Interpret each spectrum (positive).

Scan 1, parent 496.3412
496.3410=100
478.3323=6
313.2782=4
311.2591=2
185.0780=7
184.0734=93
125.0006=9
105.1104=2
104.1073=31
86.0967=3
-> [M+H]+ of LPC 16:0, C24H50NO7P (rule-based lipid annotation). Retention time: 6.2 min.
Peak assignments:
  104.1073 C5H14NO+
  125.0006 C2H6O4P+
  184.0734 C5H15NO4P+
  478.3323 C24H49NO6P+
  496.3410 C24H51NO7P+ precursor

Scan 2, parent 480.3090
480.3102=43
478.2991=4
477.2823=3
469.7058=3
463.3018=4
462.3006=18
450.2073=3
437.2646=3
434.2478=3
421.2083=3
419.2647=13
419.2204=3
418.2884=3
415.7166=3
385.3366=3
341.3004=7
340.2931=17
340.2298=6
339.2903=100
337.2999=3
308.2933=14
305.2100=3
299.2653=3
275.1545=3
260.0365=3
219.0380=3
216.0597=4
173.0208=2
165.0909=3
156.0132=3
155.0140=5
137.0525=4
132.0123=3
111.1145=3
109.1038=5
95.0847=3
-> [M+H]+ of LPE 18:1, C23H46NO7P (rule-based lipid annotation). The chain is known only by its carbons and double bonds. Retention time: 6.2 min.
Peak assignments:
  308.2933 C20H38NO+
  339.2903 C21H39O3+
  462.3006 C23H45NO6P+
  480.3102 C23H47NO7P+ precursor

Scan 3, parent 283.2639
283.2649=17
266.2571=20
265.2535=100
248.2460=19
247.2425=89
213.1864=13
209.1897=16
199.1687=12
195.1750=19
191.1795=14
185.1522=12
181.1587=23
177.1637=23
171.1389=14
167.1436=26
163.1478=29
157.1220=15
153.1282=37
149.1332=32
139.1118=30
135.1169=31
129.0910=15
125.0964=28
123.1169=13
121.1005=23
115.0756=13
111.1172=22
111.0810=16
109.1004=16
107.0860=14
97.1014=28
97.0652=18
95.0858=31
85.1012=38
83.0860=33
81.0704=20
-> Composition C18H35O2+; not identified further. Class: Fatty Acyls. Retention time: 6.3 min.
Peak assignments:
  81.0704 C6H9+
  83.0860 C6H11+
  85.1012 C6H13+
  95.0858 C7H11+
  97.0652 C6H9O+
  97.1014 C7H13+
  107.0860 C8H11+
  109.1004 C8H13+
  111.0810 C7H11O+
  111.1172 C8H15+
  115.0756 C6H11O2+
  121.1005 C9H13+
  123.1169 C9H15+
  125.0964 C8H13O+
  129.0910 C7H13O2+
  135.1169 C10H15+
  139.1118 C9H15O+
  149.1332 C11H17+
  153.1282 C10H17O+
  157.1220 C9H17O2+
  167.1436 C11H19O+
  171.1389 C10H19O2+
  181.1587 C12H21O+
  185.1522 C11H21O2+
  195.1750 C13H23O+
  199.1687 C12H23O2+
  209.1897 C14H25O+
  213.1864 C13H25O2+
  247.2425 C18H31+
  265.2535 C18H33O+
  283.2649 C18H35O2+ precursor

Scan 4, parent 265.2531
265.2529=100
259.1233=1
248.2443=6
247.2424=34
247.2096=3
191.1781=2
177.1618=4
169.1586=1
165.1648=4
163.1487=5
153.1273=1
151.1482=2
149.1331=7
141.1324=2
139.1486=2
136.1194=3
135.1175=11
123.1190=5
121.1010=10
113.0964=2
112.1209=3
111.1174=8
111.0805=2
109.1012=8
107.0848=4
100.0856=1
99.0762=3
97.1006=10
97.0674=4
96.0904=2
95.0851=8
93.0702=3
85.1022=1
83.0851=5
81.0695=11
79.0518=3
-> Composition C18H33O+; not identified further. Class: Fatty Acyls. Retention time: 6.3 min.
Peak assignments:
  81.0695 C6H9+
  83.0851 C6H11+
  93.0702 C7H9+
  95.0851 C7H11+
  97.1006 C7H13+
  107.0848 C8H11+
  109.1012 C8H13+
  111.0805 C7H11O+
  111.1174 C8H15+
  113.0964 C7H13O+
  121.1010 C9H13+
  135.1175 C10H15+
  139.1486 C10H19+
  149.1331 C11H17+
  151.1482 C11H19+
  163.1487 C12H19+
  165.1648 C12H21+
  169.1586 C11H21O+
  191.1781 C14H23+
  247.2424 C18H31+
  265.2529 C18H33O+ precursor

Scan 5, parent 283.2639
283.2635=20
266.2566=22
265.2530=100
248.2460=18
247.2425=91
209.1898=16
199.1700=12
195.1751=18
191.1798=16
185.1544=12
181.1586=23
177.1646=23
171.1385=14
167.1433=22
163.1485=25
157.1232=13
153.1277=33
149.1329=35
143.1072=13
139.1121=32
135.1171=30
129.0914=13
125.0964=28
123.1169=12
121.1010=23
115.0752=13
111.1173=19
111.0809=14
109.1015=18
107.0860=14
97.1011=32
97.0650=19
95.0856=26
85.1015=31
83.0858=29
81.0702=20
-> Composition C18H35O2+; not identified further. Retention time: 6.3 min.
Peak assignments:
  81.0702 C6H9+
  83.0858 C6H11+
  85.1015 C6H13+
  95.0856 C7H11+
  97.0650 C6H9O+
  97.1011 C7H13+
  107.0860 C8H11+
  109.1015 C8H13+
  111.0809 C7H11O+
  111.1173 C8H15+
  115.0752 C6H11O2+
  121.1010 C9H13+
  123.1169 C9H15+
  125.0964 C8H13O+
  129.0914 C7H13O2+
  135.1171 C10H15+
  139.1121 C9H15O+
  143.1072 C8H15O2+
  149.1329 C11H17+
  153.1277 C10H17O+
  157.1232 C9H17O2+
  167.1433 C11H19O+
  171.1385 C10H19O2+
  181.1586 C12H21O+
  185.1544 C11H21O2+
  195.1751 C13H23O+
  199.1700 C12H23O2+
  209.1898 C14H25O+
  247.2425 C18H31+
  265.2530 C18H33O+
  283.2635 C18H35O2+ precursor

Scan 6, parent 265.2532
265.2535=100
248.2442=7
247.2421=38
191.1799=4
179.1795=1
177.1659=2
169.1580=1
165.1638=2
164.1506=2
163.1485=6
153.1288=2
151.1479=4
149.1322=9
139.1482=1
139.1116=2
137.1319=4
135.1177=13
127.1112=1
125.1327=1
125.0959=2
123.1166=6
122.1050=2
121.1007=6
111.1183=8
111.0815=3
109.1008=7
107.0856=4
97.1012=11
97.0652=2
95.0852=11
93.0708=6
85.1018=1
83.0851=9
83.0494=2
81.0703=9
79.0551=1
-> Composition C18H33O+; not identified further. Class: Fatty Acyls. Retention time: 6.3 min.
Peak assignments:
  81.0703 C6H9+
  83.0851 C6H11+
  93.0708 C7H9+
  95.0852 C7H11+
  97.0652 C6H9O+
  97.1012 C7H13+
  107.0856 C8H11+
  109.1008 C8H13+
  111.0815 C7H11O+
  121.1007 C9H13+
  123.1166 C9H15+
  125.0959 C8H13O+
  135.1177 C10H15+
  137.1319 C10H17+
  139.1116 C9H15O+
  149.1322 C11H17+
  151.1479 C11H19+
  163.1485 C12H19+
  165.1638 C12H21+
  191.1799 C14H23+
  247.2421 C18H31+
  265.2535 C18H33O+ precursor

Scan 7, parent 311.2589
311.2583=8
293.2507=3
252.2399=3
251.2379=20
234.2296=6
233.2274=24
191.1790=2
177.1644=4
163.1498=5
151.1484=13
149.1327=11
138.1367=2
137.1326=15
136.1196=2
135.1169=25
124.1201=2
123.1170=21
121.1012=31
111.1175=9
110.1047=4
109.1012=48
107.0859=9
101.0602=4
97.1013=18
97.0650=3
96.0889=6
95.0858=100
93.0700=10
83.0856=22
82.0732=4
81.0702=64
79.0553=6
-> Composition C19H35O3+; not identified further. Class: Fatty Acyls. Retention time: 6.3 min.
Peak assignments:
  79.0553 C6H7+
  81.0702 C6H9+
  83.0856 C6H11+
  93.0700 C7H9+
  95.0858 C7H11+
  97.1013 C7H13+
  107.0859 C8H11+
  109.1012 C8H13+
  111.1175 C8H15+
  121.1012 C9H13+
  123.1170 C9H15+
  135.1169 C10H15+
  137.1326 C10H17+
  149.1327 C11H17+
  151.1484 C11H19+
  177.1644 C13H21+
  233.2274 C17H29+
  251.2379 C17H31O+
  311.2583 C19H35O3+ precursor

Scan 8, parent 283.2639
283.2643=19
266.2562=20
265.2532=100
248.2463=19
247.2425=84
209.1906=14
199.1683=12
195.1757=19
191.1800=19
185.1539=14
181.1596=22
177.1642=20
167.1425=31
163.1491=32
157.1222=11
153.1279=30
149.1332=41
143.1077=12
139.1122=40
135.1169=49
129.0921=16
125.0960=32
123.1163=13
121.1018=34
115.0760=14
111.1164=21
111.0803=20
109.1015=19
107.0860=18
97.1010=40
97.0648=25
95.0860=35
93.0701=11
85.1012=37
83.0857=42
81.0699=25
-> Composition C18H35O2+; not identified further. Retention time: 6.3 min.
Peak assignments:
  81.0699 C6H9+
  83.0857 C6H11+
  85.1012 C6H13+
  93.0701 C7H9+
  95.0860 C7H11+
  97.0648 C6H9O+
  97.1010 C7H13+
  107.0860 C8H11+
  109.1015 C8H13+
  111.0803 C7H11O+
  111.1164 C8H15+
  115.0760 C6H11O2+
  121.1018 C9H13+
  123.1163 C9H15+
  125.0960 C8H13O+
  129.0921 C7H13O2+
  135.1169 C10H15+
  139.1122 C9H15O+
  143.1077 C8H15O2+
  149.1332 C11H17+
  153.1279 C10H17O+
  157.1222 C9H17O2+
  167.1425 C11H19O+
  181.1596 C12H21O+
  185.1539 C11H21O2+
  195.1757 C13H23O+
  199.1683 C12H23O2+
  209.1906 C14H25O+
  247.2425 C18H31+
  265.2532 C18H33O+
  283.2643 C18H35O2+ precursor

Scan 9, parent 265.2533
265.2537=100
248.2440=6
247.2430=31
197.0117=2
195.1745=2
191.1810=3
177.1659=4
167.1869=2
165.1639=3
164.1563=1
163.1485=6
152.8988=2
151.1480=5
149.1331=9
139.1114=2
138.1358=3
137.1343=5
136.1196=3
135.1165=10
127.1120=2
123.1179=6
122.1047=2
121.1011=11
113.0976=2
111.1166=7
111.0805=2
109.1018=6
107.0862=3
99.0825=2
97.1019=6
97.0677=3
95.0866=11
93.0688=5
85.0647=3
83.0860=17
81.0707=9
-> Composition C18H33O+; not identified further. Class: Fatty Acyls. Retention time: 6.4 min.
Peak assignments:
  81.0707 C6H9+
  83.0860 C6H11+
  85.0647 C5H9O+
  93.0688 C7H9+
  95.0866 C7H11+
  97.1019 C7H13+
  107.0862 C8H11+
  109.1018 C8H13+
  111.0805 C7H11O+
  111.1166 C8H15+
  121.1011 C9H13+
  123.1179 C9H15+
  127.1120 C8H15O+
  135.1165 C10H15+
  139.1114 C9H15O+
  149.1331 C11H17+
  151.1480 C11H19+
  163.1485 C12H19+
  165.1639 C12H21+
  191.1810 C14H23+
  195.1745 C13H23O+
  247.2430 C18H31+
  265.2537 C18H33O+ precursor

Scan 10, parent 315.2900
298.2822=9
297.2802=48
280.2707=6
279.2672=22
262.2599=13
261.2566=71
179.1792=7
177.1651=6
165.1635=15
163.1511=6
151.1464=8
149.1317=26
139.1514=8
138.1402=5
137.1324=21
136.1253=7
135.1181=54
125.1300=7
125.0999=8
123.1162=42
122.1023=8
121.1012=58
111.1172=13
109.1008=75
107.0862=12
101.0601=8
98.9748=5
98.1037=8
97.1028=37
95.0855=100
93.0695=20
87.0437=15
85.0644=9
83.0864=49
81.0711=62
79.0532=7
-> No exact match. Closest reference: Lactobacillic acid, CCCCCCC1CC1CCCCCCCCCC(=O)O ([M+H]+ 297.2788), shifted by +18.0106 (+H2O). That gives C19H39O3+. Reads as water added: a hydrated form, or a less dehydrated ion of the same compound. The link is tentative. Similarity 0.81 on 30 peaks. Retention time: 6.4 min.
Peak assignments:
  79.0532 C6H7+
  81.0711 C6H9+
  83.0864 C6H11+
  85.0644 C5H9O+
  93.0695 C7H9+
  95.0855 C7H11+
  107.0862 C8H11+
  109.1008 C8H13+
  111.1172 C8H15+
  121.1012 C9H13+
  123.1162 C9H15+
  135.1181 C10H15+
  137.1324 C10H17+
  149.1317 C11H17+
  165.1635 C12H21+
  261.2566 C19H33+
  279.2672 C19H35O+
  297.2802 C19H37O2+

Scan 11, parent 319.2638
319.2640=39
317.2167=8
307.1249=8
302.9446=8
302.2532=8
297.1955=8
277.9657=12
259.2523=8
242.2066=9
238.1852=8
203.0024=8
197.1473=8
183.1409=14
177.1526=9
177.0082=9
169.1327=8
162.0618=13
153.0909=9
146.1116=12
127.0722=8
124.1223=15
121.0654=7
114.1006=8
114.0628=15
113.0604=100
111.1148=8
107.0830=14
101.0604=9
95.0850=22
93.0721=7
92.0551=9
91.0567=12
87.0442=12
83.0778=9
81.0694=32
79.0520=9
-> Composition C21H35O2+; not identified further. Retention time: 6.4 min.
Chance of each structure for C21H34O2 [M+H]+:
  3alpha-hydroxy-5alpha-pregnan-20-one, CC(=O)C1CCC2C3CCC4CC(O)CCC4(C)C3CCC12C: 0.21
  CCOC(=O)C=C(CC=C(C)C)CCC=C(C)CCC=C(C)C: 0.06
  5alpha-pregnan-20beta-ol-3-one, CC(O)C1CCC2C3CCC4CC(=O)CCC4(C)C3CCC12C: 0.05
  something else: 0.68
Peak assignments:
  81.0694 C6H9+
  87.0442 C4H7O2+
  95.0850 C7H11+
  101.0604 C5H9O2+
  113.0604 C6H9O2+
  121.0654 C8H9O+
  153.0909 C9H13O2+
  319.2640 C21H35O2+ precursor

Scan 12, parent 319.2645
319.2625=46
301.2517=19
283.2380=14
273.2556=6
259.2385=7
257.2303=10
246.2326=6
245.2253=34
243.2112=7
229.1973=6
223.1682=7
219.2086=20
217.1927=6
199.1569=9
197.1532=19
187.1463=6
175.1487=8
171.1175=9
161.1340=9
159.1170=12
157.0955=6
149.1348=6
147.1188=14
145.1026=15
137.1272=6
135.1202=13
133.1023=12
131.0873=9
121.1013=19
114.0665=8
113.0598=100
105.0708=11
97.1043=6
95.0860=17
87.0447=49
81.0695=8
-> Composition C21H35O2+; not identified further. Retention time: 6.5 min.
Peak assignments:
  81.0695 C6H9+
  87.0447 C4H7O2+
  95.0860 C7H11+
  105.0708 C8H9+
  113.0598 C6H9O2+
  121.1013 C9H13+
  133.1023 C10H13+
  145.1026 C11H13+
  159.1170 C12H15+
  171.1175 C13H15+
  175.1487 C13H19+
  197.1532 C12H21O2+
  223.1682 C14H23O2+
  243.2112 C18H27+
  245.2253 C18H29+
  273.2556 C20H33+
  301.2517 C21H33O+
  319.2625 C21H35O2+ precursor

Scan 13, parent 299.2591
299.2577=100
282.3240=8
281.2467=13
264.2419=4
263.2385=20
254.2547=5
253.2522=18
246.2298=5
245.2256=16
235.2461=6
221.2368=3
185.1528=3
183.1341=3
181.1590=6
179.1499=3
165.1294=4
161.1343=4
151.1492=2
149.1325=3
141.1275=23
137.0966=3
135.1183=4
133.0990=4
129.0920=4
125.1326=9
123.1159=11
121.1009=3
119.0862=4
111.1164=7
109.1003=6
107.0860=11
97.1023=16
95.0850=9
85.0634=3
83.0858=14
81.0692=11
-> Composition C18H35O3+; not identified further. Retention time: 6.5 min.
Peak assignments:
  81.0692 C6H9+
  83.0858 C6H11+
  95.0850 C7H11+
  97.1023 C7H13+
  107.0860 C8H11+
  109.1003 C8H13+
  111.1164 C8H15+
  119.0862 C9H11+
  121.1009 C9H13+
  123.1159 C9H15+
  125.1326 C9H17+
  129.0920 C7H13O2+
  137.0966 C9H13O+
  141.1275 C9H17O+
  149.1325 C11H17+
  151.1492 C11H19+
  181.1590 C12H21O+
  185.1528 C11H21O2+
  245.2256 C18H29+
  253.2522 C17H33O+
  263.2385 C18H31O+
  281.2467 C18H33O2+
  299.2577 C18H35O3+ precursor

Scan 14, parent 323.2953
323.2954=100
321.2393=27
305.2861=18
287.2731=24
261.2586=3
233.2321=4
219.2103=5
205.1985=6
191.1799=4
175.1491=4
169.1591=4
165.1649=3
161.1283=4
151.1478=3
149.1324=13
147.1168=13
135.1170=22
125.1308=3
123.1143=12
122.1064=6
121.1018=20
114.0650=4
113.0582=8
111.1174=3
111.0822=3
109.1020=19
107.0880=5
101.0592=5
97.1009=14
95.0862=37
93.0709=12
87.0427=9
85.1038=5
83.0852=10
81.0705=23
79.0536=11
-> Composition C21H39O2+; not identified further. Retention time: 6.5 min.
Peak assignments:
  79.0536 C6H7+
  81.0705 C6H9+
  83.0852 C6H11+
  93.0709 C7H9+
  95.0862 C7H11+
  97.1009 C7H13+
  101.0592 C5H9O2+
  109.1020 C8H13+
  111.1174 C8H15+
  121.1018 C9H13+
  135.1170 C10H15+
  147.1168 C11H15+
  149.1324 C11H17+
  151.1478 C11H19+
  165.1649 C12H21+
  169.1591 C11H21O+
  175.1491 C13H19+
  191.1799 C14H23+
  219.2103 C16H27+
  261.2586 C19H33+
  287.2731 C21H35+
  305.2861 C21H37O+
  323.2954 C21H39O2+ precursor

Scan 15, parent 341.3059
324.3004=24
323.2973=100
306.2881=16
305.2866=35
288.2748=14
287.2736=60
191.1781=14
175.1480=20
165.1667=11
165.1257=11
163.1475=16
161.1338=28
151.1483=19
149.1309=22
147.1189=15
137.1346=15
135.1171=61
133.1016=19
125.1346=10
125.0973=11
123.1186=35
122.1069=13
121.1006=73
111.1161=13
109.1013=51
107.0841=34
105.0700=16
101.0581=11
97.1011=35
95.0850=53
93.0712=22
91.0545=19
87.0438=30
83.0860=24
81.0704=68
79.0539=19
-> Likely formula C21H40O3 ([M+H]+, ion C21H41O3+). Retention time: 6.5 min.
Chance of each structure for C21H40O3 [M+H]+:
  henicosa-12,15-diene-1,2,4-triol, CCCCCC=CCC=CCCCCCCCC(O)CC(O)CO: 0.27
  henicosa-12,15-diene-1,2,3-triol, CCCCCC=CCC=CCCCCCCCCC(O)C(O)CO: 0.05
  something else: 0.68
Peak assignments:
  79.0539 C6H7+
  81.0704 C6H9+
  83.0860 C6H11+
  87.0438 C4H7O2+
  91.0545 C7H7+
  93.0712 C7H9+
  95.0850 C7H11+
  97.1011 C7H13+
  105.0700 C8H9+
  109.1013 C8H13+
  111.1161 C8H15+
  121.1006 C9H13+
  125.0973 C8H13O+
  133.1016 C10H13+
  135.1171 C10H15+
  151.1483 C11H19+
  161.1338 C12H17+
  163.1475 C12H19+
  175.1480 C13H19+
  287.2736 C21H35+
  323.2973 C21H39O2+

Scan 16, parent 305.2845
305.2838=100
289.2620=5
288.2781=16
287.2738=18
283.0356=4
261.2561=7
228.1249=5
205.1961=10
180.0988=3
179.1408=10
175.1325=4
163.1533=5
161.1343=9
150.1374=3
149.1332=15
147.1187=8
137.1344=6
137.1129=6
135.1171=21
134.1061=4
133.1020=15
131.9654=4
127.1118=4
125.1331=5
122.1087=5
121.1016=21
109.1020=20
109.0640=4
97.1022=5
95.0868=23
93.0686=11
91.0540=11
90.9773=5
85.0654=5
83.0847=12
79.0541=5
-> Composition C21H37O+; not identified further. Retention time: 6.5 min.
Peak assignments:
  79.0541 C6H7+
  83.0847 C6H11+
  85.0654 C5H9O+
  91.0540 C7H7+
  95.0868 C7H11+
  97.1022 C7H13+
  109.0640 C7H9O+
  109.1020 C8H13+
  121.1016 C9H13+
  125.1331 C9H17+
  127.1118 C8H15O+
  133.1020 C10H13+
  135.1171 C10H15+
  149.1332 C11H17+
  205.1961 C15H25+
  261.2561 C19H33+
  287.2738 C21H35+
  305.2838 C21H37O+ precursor

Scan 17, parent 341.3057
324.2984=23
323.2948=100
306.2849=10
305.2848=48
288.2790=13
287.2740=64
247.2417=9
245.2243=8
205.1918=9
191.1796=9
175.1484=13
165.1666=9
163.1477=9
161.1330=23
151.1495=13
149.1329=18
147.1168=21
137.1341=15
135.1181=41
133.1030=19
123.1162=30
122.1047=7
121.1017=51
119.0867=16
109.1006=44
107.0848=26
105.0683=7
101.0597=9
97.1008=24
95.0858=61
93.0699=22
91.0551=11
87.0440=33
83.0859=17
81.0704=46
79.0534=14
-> Likely formula C21H40O3 ([M+H]+, ion C21H41O3+). Retention time: 6.5 min.
Chance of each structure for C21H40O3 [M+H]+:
  henicosa-12,15-diene-1,2,4-triol, CCCCCC=CCC=CCCCCCCCC(O)CC(O)CO: 0.27
  henicosa-12,15-diene-1,2,3-triol, CCCCCC=CCC=CCCCCCCCCC(O)C(O)CO: 0.05
  something else: 0.68
Peak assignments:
  79.0534 C6H7+
  81.0704 C6H9+
  83.0859 C6H11+
  87.0440 C4H7O2+
  91.0551 C7H7+
  93.0699 C7H9+
  95.0858 C7H11+
  97.1008 C7H13+
  101.0597 C5H9O2+
  107.0848 C8H11+
  109.1006 C8H13+
  119.0867 C9H11+
  121.1017 C9H13+
  123.1162 C9H15+
  135.1181 C10H15+
  147.1168 C11H15+
  149.1329 C11H17+
  161.1330 C12H17+
  163.1477 C12H19+
  175.1484 C13H19+
  247.2417 C18H31+
  287.2740 C21H35+
  305.2848 C21H37O+
  323.2948 C21H39O2+

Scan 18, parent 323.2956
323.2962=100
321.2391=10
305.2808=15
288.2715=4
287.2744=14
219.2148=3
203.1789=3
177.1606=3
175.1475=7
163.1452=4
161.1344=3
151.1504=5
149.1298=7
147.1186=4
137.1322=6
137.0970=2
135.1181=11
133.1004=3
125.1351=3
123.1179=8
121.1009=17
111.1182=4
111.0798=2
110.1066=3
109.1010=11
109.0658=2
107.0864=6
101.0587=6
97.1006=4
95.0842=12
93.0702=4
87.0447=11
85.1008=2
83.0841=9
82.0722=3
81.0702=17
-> Composition C21H39O2+; not identified further. Retention time: 6.6 min.
Peak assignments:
  81.0702 C6H9+
  85.1008 C6H13+
  87.0447 C4H7O2+
  93.0702 C7H9+
  97.1006 C7H13+
  101.0587 C5H9O2+
  107.0864 C8H11+
  109.0658 C7H9O+
  109.1010 C8H13+
  111.0798 C7H11O+
  111.1182 C8H15+
  121.1009 C9H13+
  123.1179 C9H15+
  133.1004 C10H13+
  135.1181 C10H15+
  137.0970 C9H13O+
  137.1322 C10H17+
  175.1475 C13H19+
  287.2744 C21H35+
  323.2962 C21H39O2+ precursor

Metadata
Species: Homo sapiens
MS platform: impact
Extract: ethanol-water (9:1)
Time: day 12
Method: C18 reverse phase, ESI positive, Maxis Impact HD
Clinical group: healthy
Material: feces
Title: Malawi Legume Study
